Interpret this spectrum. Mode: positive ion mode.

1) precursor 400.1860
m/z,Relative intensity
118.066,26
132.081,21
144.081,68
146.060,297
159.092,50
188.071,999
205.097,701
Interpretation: Best formula C21H25N3O5 as [M+H]+; not identified further. It comes off at 68 s.
Fragment ions: m/z 144.081 C10H10N+ | m/z 146.060 C9H8NO+ | m/z 159.092 C10H11N2+ | m/z 188.071 C11H10NO2+ | m/z 205.097 C11H13N2O2+

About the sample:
Sample origin: Mus musculus
Acquired on: impact II
Preparation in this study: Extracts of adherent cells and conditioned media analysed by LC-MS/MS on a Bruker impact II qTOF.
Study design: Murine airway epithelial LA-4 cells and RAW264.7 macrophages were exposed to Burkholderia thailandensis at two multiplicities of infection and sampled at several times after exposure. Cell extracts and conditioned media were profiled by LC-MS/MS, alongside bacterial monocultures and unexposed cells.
Sample metadata: dose: MOI 200; time: 24 h post exposure; treatment: exposed to B. thailandensis; material: conditioned medium; strain: RAW264.7
Title: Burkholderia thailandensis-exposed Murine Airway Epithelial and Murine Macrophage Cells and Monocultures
